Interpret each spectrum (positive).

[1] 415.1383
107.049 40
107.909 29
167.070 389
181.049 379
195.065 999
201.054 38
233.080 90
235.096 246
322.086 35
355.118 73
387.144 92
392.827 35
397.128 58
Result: The ion is C22H23O8+. Retention 4.7 min.
Peak assignments: 107.049 C7H7O+; 167.070 C9H11O3+; 181.049 C9H9O4+; 195.065 C10H11O4+; 233.080 C13H13O4+; 235.096 C13H15O4+; 355.118 C20H19O6+; 387.144 C21H23O7+; 397.128 C22H21O7+

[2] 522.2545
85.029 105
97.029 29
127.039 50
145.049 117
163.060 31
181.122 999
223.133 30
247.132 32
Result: Level 3: related to the [M+NH4]+ ion of Orcinol gentiobioside, Cc1cc(O)cc(OC2OC(COC3OC(CO)C(O)C(O)C3O)C(O)C(O)C2O)c1, with +C4H8 (+56.0626 Da). That gives C23H36O12 ([M+NH4]+). The link is tentative. Retention 4.8 min.
Peak assignments: 85.029 C4H5O2+; 127.039 C6H7O3+; 145.049 C6H9O4+; 163.060 C6H11O5+; 181.122 C11H17O2+; 223.133 C13H19O3+; 247.132 C15H19O3+

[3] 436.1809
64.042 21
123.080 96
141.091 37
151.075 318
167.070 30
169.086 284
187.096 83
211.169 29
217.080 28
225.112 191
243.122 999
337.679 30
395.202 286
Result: Ion C18H30NO11+, likely [M+NH4]+ of C18H26O11; structure open. Retention 4.8 min.
Peak assignments: 123.080 C8H11O+; 151.075 C9H11O2+; 169.086 C9H13O3+; 187.096 C9H15O4+; 225.112 C12H17O4+; 243.122 C12H19O5+

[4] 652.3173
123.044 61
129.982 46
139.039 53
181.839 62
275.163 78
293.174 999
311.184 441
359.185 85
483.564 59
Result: Unassigned. Retention 4.9 min.

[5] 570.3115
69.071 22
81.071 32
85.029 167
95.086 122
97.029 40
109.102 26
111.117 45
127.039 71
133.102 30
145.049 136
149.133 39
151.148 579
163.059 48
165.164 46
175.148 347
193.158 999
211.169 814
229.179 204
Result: Ion C25H48NO13+, likely [M+NH4]+ of C25H44O13; structure open. Retention 4.9 min.
Peak assignments: 85.029 C4H5O2+; 95.086 C7H11+; 97.029 C5H5O2+; 111.117 C8H15+; 127.039 C6H7O3+; 145.049 C6H9O4+; 151.148 C11H19+; 163.059 C6H11O5+; 165.164 C12H21+; 175.148 C13H19+; 193.158 C13H21O+; 211.169 C13H23O2+; 229.179 C13H25O3+

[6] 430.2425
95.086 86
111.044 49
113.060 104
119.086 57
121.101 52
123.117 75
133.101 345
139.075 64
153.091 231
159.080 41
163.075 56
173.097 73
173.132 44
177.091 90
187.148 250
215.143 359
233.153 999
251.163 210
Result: Ion C21H36NO8+, likely [M+NH4]+ of C21H32O8; structure open. Likely class: Prenol lipids. Retention 4.9 min.
Peak assignments: 95.086 C7H11+; 111.044 C6H7O2+; 113.060 C6H9O2+; 119.086 C9H11+; 121.101 C9H13+; 123.117 C9H15+; 133.101 C10H13+; 139.075 C8H11O2+; 153.091 C9H13O2+; 159.080 C11H11O+; 163.075 C10H11O2+; 173.097 C12H13O+; 173.132 C13H17+; 177.091 C11H13O2+; 187.148 C14H19+; 215.143 C15H19O+; 233.153 C15H21O2+; 251.163 C15H23O3+

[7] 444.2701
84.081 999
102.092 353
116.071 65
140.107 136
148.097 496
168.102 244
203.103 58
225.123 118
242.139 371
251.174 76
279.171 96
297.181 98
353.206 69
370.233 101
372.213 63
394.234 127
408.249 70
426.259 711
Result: Ion C21H38N3O7+, likely [M+H]+ of C21H37N3O7; structure open. Retention 5.2 min.
Peak assignments: 84.081 C5H10N+; 102.092 C5H12NO+; 116.071 C5H10NO2+; 140.107 C8H14NO+; 148.097 C6H14NO3+; 168.102 C9H14NO2+; 203.103 C8H15N2O4+; 225.123 C11H17N2O3+; 242.139 C12H20NO4+; 279.171 C15H23N2O3+; 297.181 C15H25N2O4+; 372.213 C17H30N3O6+; 394.234 C20H32N3O5+; 408.249 C21H34N3O5+; 426.259 C21H36N3O6+

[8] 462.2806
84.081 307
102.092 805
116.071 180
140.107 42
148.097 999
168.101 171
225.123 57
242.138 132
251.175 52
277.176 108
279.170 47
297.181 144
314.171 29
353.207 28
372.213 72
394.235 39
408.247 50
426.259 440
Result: The ion is C21H40N3O8+. This ion alone may not settle the call. Retention 5.2 min.
Peak assignments: 84.081 C5H10N+; 102.092 C5H12NO+; 116.071 C5H10NO2+; 140.107 C8H14NO+; 148.097 C6H14NO3+; 168.101 C9H14NO2+; 225.123 C11H17N2O3+; 242.138 C12H20NO4+; 251.175 C14H23N2O2+; 277.176 C12H25N2O5+; 297.181 C15H25N2O4+; 372.213 C17H30N3O6+; 426.259 C21H36N3O6+

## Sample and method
Species: Ardisia crenata
Instrument: Orbitrap Fusion
Material: stem
Setting: botanical garden, adult live plants
Study: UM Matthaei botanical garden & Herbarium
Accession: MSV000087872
